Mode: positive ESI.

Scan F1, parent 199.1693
[55.0546 <0.141> C4H7+, 57.0701 <0.055> C4H9+, 69.0703 <1.000> C5H9+, 74.0967 <0.057>, 83.0858 <0.056> C6H11+, 111.1173 <0.350> C8H15+, 174.9854 <0.046>]
Annotation: The ion is C12H23O2+. Confidence 1.00. Elutes at 250 s. Collision energy 35.

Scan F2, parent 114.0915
[55.0181 <0.025> C3H3O+, 55.0544 <0.073> C4H7+, 67.0545 <0.028> C5H7+, 69.0703 <0.160> C5H9+, 72.0811 <0.028> C4H10N+, 79.0546 <0.172> C6H7+, 82.9361 <0.014>, 82.9518 <0.019>, 86.0968 <0.017> C5H12N+, 94.9292 <0.015>, 96.0812 <0.106> C6H10N+, 97.0651 <0.032> C6H9O+, 114.0919 <1.000> C6H12NO+ precursor]
Annotation: The ion is C6H12NO+. Confidence 1.00. Elutes at 251 s. Collision energy 35.

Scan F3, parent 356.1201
[73.0472 <0.052>, 152.0573 <0.326> C5H6N5O+, 178.0731 <0.641> C7H8N5O+, 188.0574 <0.069> C8H6N5O+, 206.0681 <0.103> C8H8N5O2+, 224.0786 <1.000> C8H10N5O3+]
Annotation: C13H18N5O7+; most likely C13H17N5O7 as [M+H]+. No structure assigned. Likely class: Purine nucleosides. Confidence 0.99. Elutes at 251 s. Collision energy 35.
Candidates for C13H17N5O7 [M+H]+, with the chance of each: CC(Nc1nc(O)c2ncn(C3OC(CO)C(O)C3O)c2n1)C(=O)O 24%; O=C(O)CCNc1nc2c(ncn2C2OC(CO)C(O)C2O)c(=O)[nH]1 4%; CC(=O)C(O)Nc1nc2c(ncn2C2OC(CO)C(O)C2O)c(=O)[nH]1 (in silico) 4%; other 68%

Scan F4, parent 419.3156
[57.0703 <0.299> C4H9+, 71.0860 <0.627> C5H11+, 85.1017 <0.352> C6H13+, 121.1557 <0.045>, 149.0239 <1.000> C8H5O3+, 167.0345 <0.065> C8H7O4+, 233.1030 <0.048>, 382.9840 <0.042>]
Annotation: Level 4: C26H42O4 | [M+H]+. Elutes at 252 s. Collision energy 35.

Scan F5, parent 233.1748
[57.0339 <1.000> C3H5O+, 59.0495 <0.334> C3H7O+, 72.0445 <0.060>, 74.0981 <0.056>, 81.0701 <0.080> C6H9+, 141.0665 <0.108>]
Annotation: The ion is C12H25O4+. Confidence 0.98. Elutes at 252 s. Collision energy 35.
Candidates, with the chance of each: C=CCOCC(C)OCC(C)OCC(C)O as [M+H]+ 5%; Tetrapropylene glycol, CC(O)COC(C)COC(C)COC(C)CO as [M+H-H2O]+ 5%; other 90%

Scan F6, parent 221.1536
[57.0703 <1.000> C4H9+, 67.0546 <0.272> C5H7+, 69.0703 <0.279> C5H9+, 79.0547 <0.251> C6H7+, 81.0704 <0.380> C6H9+, 83.0860 <0.300> C6H11+, 91.0546 <0.253> C7H7+, 93.0705 <0.260> C7H9+, 107.0861 <0.328> C8H11+, 109.1018 <0.647> C8H13+, 111.0810 <0.565> C7H11O+, 119.0861 <0.320> C9H11+, 121.0653 <0.364> C8H9O+, 133.1018 <0.260> C10H13+, 137.0965 <0.571> C9H13O+, 165.0915 <0.374> C10H13O2+, 175.1487 <0.320> C13H19+, 193.1595 <0.630> C13H21O+]
Annotation: The ion is C14H21O2+. Confidence 1.00. Elutes at 253 s. Collision energy 35.

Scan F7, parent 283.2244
[55.0546 <0.077> C4H7+, 57.0702 <0.074> C4H9+, 69.0702 <0.094> C5H9+, 83.0860 <0.074> C6H11+, 283.2254 <1.000> C15H32NaO3+ precursor]
Annotation: C15H32NaO3+; most likely C15H32O3 as [M+Na]+. No structure assigned. Likely class: Organooxygen compounds. This ion alone may not settle the call. Confidence 0.90. Elutes at 254 s. Collision energy 35.

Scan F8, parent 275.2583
[57.0702 <0.316> C4H9+, 59.0495 <1.000> C3H7O+, 69.0701 <0.050> C5H9+, 71.0859 <0.690> C5H11+, 85.1016 <0.520> C6H13+, 117.0916 <0.077> C6H13O2+]
Annotation: C16H35O3+; most likely C16H34O3 as [M+H]+. No structure assigned. Confidence 0.99. Elutes at 254 s. Collision energy 35.
Candidates for C16H34O3 [M+H]+, with the chance of each: 1-(1-decoxypropan-2-yloxy)propan-2-ol, CCCCCCCCCCOCC(C)OCC(C)O 11%; CC(C)CCCC(C)CCOCC(C)OCC(C)O (in silico) 8%; other 81%

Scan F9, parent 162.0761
[70.0655 <0.126> C4H8N+, 73.0288 <1.000> C3H5O2+, 116.0712 <0.274> C5H10NO2+, 162.0765 <0.042> C6H12NO4+ precursor]
Annotation: The ion is C6H12NO4+. Confidence 0.99. Elutes at 254 s. Collision energy 35.

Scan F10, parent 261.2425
[57.0703 <0.427> C4H9+, 59.0495 <1.000> C3H7O+, 71.0860 <0.285> C5H11+, 85.1016 <0.181> C6H13+, 103.0758 <0.388> C5H11O2+]
Annotation: C15H33O3+; most likely C15H32O3 as [M+H]+. No structure assigned. Likely class: Organooxygen compounds. Confidence 0.97. Elutes at 255 s. Collision energy 35.
Candidates for C15H32O3 [M+H]+, with the chance of each: 1-[2-(2-methoxyethoxy)ethoxy]decane, CCCCCCCCCCOCCOCCOC 45%; other 55%

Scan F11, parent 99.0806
[53.0388 <0.113> C4H5+, 55.0545 <0.248> C4H7+, 69.0600 <0.114>, 79.0547 <0.467>, 81.0704 <1.000> C6H9+, 99.0807 <0.317> C6H11O+ precursor]
Annotation: C6H11O+; most likely C6H10O as [M+H]+. No structure assigned. Confidence 0.77. Elutes at 256 s. Collision energy 35.
Candidates for C6H10O [M+H]+, with the chance of each: Cyclohexanone, O=C1CCCCC1 21%; 3-methylcyclopentanone, CC1CCC(=O)C1 8%; 4-hexen-3-one, CC=CC(=O)CC 7%; other 64%

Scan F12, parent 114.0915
[55.0181 <0.020> C3H3O+, 55.0546 <0.072> C4H7+, 60.9479 <0.014>, 67.0546 <0.025> C5H7+, 68.0498 <0.015> C4H6N+, 69.0703 <0.124> C5H9+, 70.0653 <0.020> C4H8N+, 73.0550 <0.013>, 79.0547 <0.140> C6H7+, 96.0813 <0.091> C6H10N+, 97.0651 <0.029> C6H9O+, 114.0919 <1.000> C6H12NO+ precursor]
Annotation: The ion is C6H12NO+. Confidence 1.00. Elutes at 256 s. Collision energy 35.

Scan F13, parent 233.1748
[57.0339 <1.000> C3H5O+, 59.0495 <0.398> C3H7O+, 72.0448 <0.081>, 81.0703 <0.090> C6H9+, 115.0758 <0.078> C6H11O2+, 119.0961 <0.070>, 126.0612 <0.058>, 141.0661 <0.100>, 154.0011 <0.053>, 179.9144 <0.060>, 187.0716 <0.063>, 198.8130 <0.062>]
Annotation: The ion is C12H25O4+. Confidence 0.98. Elutes at 257 s. Collision energy 35.
Candidates, with the chance of each: C=CCOCC(C)OCC(C)OCC(C)O as [M+H]+ 5%; Tetrapropylene glycol, CC(O)COC(C)COC(C)COC(C)CO as [M+H-H2O]+ 5%; other 90%

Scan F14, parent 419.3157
[57.0702 <0.245> C4H9+, 71.0860 <0.561> C5H11+, 85.1017 <0.304> C6H13+, 149.0240 <1.000> C8H5O3+]
Annotation: Level 4: C26H42O4 | [M+H]+. Elutes at 257 s. Collision energy 35.

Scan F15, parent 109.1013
[66.9801 <0.304>, 66.9826 <0.325>, 67.0545 <1.000> C5H7+, 109.1015 <0.366> C8H13+ precursor]
Annotation: The ion is C8H13+. Possibly formed in the source. Confidence 0.91. Elutes at 257 s. Collision energy 35.

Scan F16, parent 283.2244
[55.0545 <0.086> C4H7+, 57.0701 <0.153> C4H9+, 69.0701 <0.089> C5H9+, 71.0858 <0.080> C5H11+, 74.0604 <0.096>, 83.0858 <0.088> C6H11+, 93.0702 <0.075> C7H9+, 97.1017 <0.078> C7H13+, 104.1386 <0.064>, 149.9767 <0.066>, 149.9942 <0.087>, 150.0030 <0.084>, 150.0115 <0.084>, 283.2254 <1.000> C15H32NaO3+ precursor]
Annotation: C15H32NaO3+; most likely C15H32O3 as [M+Na]+. No structure assigned. Likely class: Organooxygen compounds. This ion alone may not settle the call. Confidence 0.90. Elutes at 259 s. Collision energy 35.

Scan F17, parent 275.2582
[57.0703 <0.484> C4H9+, 59.0495 <1.000> C3H7O+, 71.0860 <0.455> C5H11+, 85.1017 <0.356> C6H13+, 117.0918 <0.047> C6H13O2+]
Annotation: C16H35O3+; most likely C16H34O3 as [M+H]+. No structure assigned. Confidence 0.99. Elutes at 260 s. Collision energy 35.
Candidates for C16H34O3 [M+H]+, with the chance of each: 1-(1-decoxypropan-2-yloxy)propan-2-ol, CCCCCCCCCCOCC(C)OCC(C)O 11%; CC(C)CCCC(C)CCOCC(C)OCC(C)O (in silico) 8%; other 81%

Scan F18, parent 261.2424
[57.0703 <0.409> C4H9+, 59.0495 <1.000> C3H7O+, 71.0859 <0.274> C5H11+, 85.1017 <0.184> C6H13+, 103.0758 <0.381> C5H11O2+]
Annotation: C15H33O3+; most likely C15H32O3 as [M+H]+. No structure assigned. Likely class: Organooxygen compounds. Confidence 0.97. Elutes at 260 s. Collision energy 35.
Candidates for C15H32O3 [M+H]+, with the chance of each: 1-[2-(2-methoxyethoxy)ethoxy]decane, CCCCCCCCCCOCCOCCOC 45%; other 55%

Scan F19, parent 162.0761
[70.0656 <0.135> C4H8N+, 73.0288 <1.000> C3H5O2+, 116.0711 <0.269> C5H10NO2+]
Annotation: The ion is C6H12NO4+. Confidence 0.99. Elutes at 260 s. Collision energy 35.

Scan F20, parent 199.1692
[55.0546 <0.181> C4H7+, 57.0701 <0.050> C4H9+, 67.0545 <0.045> C5H7+, 69.0703 <1.000> C5H9+, 74.0969 <0.113>, 83.0858 <0.058> C6H11+, 111.1173 <0.342> C8H15+]
Annotation: The ion is C12H23O2+. Confidence 1.00. Elutes at 260 s. Collision energy 35.

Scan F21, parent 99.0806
[50.0610 <0.099>, 55.0546 <0.123> C4H7+, 57.0338 <0.098> C3H5O+, 79.0547 <0.427>, 81.0703 <1.000> C6H9+, 99.0809 <0.332> C6H11O+ precursor]
Annotation: The ion is C6H11O+. Confidence 1.00. Elutes at 261 s. Collision energy 35.
Candidates for C6H10O [M+H]+, with the chance of each: Cyclohexanone, O=C1CCCCC1 11%; spiro[2.3]hexan-6-ol, OC1CCC12CC2 4%; other 85%

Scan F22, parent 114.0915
[51.9613 <0.014>, 52.0283 <0.014>, 55.0180 <0.022> C3H3O+, 55.0546 <0.075> C4H7+, 67.0545 <0.032> C5H7+, 68.0497 <0.039> C4H6N+, 69.0703 <0.140> C5H9+, 70.9240 <0.015>, 77.9507 <0.017>, 79.0547 <0.133> C6H7+, 86.0604 <0.014> C4H8NO+, 86.0969 <0.016> C5H12N+, 88.9426 <0.015>, 96.0812 <0.072> C6H10N+, 97.0651 <0.029> C6H9O+, 107.0356 <0.016>, 114.0919 <1.000> C6H12NO+ precursor]
Annotation: The ion is C6H12NO+. Confidence 1.00. Elutes at 262 s. Collision energy 35.

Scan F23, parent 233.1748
[57.0339 <1.000> C3H5O+, 59.0495 <0.352> C3H7O+, 66.9437 <0.049>, 72.0447 <0.141>, 81.0702 <0.078> C6H9+, 141.0661 <0.153>, 179.1174 <0.051>]
Annotation: The ion is C12H25O4+. Confidence 0.92. Elutes at 262 s. Collision energy 35.

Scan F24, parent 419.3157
[57.0703 <0.219> C4H9+, 71.0859 <0.584> C5H11+, 85.1016 <0.313> C6H13+, 149.0239 <1.000> C8H5O3+, 163.0944 <0.042>, 167.0345 <0.060> C8H7O4+]
Annotation: C26H43O4+ fits the precursor and fragments; [M+H]+ of C26H42O4. Structure not assigned. Elutes at 262 s. Collision energy 35.

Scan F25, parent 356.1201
[98.0303 <0.056>, 110.0713 <0.070> C5H8N3+, 133.0609 <0.100> C4H9N2O3+, 152.0570 <0.315>, 178.0733 <0.388> C7H8N5O+, 206.0681 <0.260> C8H8N5O2+, 224.0787 <1.000> C8H10N5O3+, 242.9080 <0.066>, 243.1681 <0.063>, 248.7202 <0.072>, 326.9983 <0.080>]
Annotation: C13H18N5O7+; most likely C13H17N5O7 as [M+H]+. No structure assigned. Confidence 0.97. Elutes at 263 s. Collision energy 35.

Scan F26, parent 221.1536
[55.0546 <0.289> C4H7+, 57.0703 <1.000> C4H9+, 67.0546 <0.278> C5H7+, 81.0704 <0.394> C6H9+, 83.0860 <0.390> C6H11+, 91.0548 <0.313> C7H7+, 105.0705 <0.292> C8H9+, 107.0861 <0.376> C8H11+, 109.1017 <0.676> C8H13+, 111.0809 <0.671> C7H11O+, 119.0861 <0.417> C9H11+, 121.0654 <0.333> C8H9O+, 137.0966 <0.542> C9H13O+, 153.0918 <0.323> C9H13O2+, 165.0916 <0.342> C10H13O2+, 175.1486 <0.467> C13H19+, 193.1595 <0.671> C13H21O+, 221.1541 <0.296> C14H21O2+ precursor]
Annotation: The ion is C14H21O2+. Confidence 1.00. Elutes at 264 s. Collision energy 35.

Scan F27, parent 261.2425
[57.0702 <0.349> C4H9+, 59.0495 <1.000> C3H7O+, 71.0860 <0.234> C5H11+, 85.1015 <0.172> C6H13+, 103.0758 <0.287> C5H11O2+]
Annotation: C15H33O3+; most likely C15H32O3 as [M+H]+. No structure assigned. Likely class: Organooxygen compounds. Confidence 0.97. Elutes at 265 s. Collision energy 35.
Candidates for C15H32O3 [M+H]+, with the chance of each: 1-[2-(2-methoxyethoxy)ethoxy]decane, CCCCCCCCCCOCCOCCOC 45%; other 55%

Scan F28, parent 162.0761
[70.0656 <0.105> C4H8N+, 73.0288 <1.000> C3H5O2+, 116.0711 <0.283> C5H10NO2+]
Annotation: The ion is C6H12NO4+. Confidence 0.99. Elutes at 266 s. Collision energy 35.

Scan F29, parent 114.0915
[55.0182 <0.019> C3H3O+, 55.0546 <0.076> C4H7+, 67.0545 <0.023> C5H7+, 68.0497 <0.028> C4H6N+, 69.0703 <0.125> C5H9+, 72.0811 <0.020> C4H10N+, 79.0547 <0.149> C6H7+, 91.0183 <0.016>, 95.0493 <0.020>, 96.0812 <0.070> C6H10N+, 97.0652 <0.028> C6H9O+, 114.0919 <1.000> C6H12NO+ precursor]
Annotation: The ion is C6H12NO+. Confidence 1.00. Elutes at 267 s. Collision energy 35.

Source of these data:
Species: Vibrio cholerae
Mass spectrometer: Thermo Fusion Orbitrap
Sample: strain: N16961 background; material: bacterial cells; method: rp pos; factor: mutanat; sample source: Bacterial origin
Title: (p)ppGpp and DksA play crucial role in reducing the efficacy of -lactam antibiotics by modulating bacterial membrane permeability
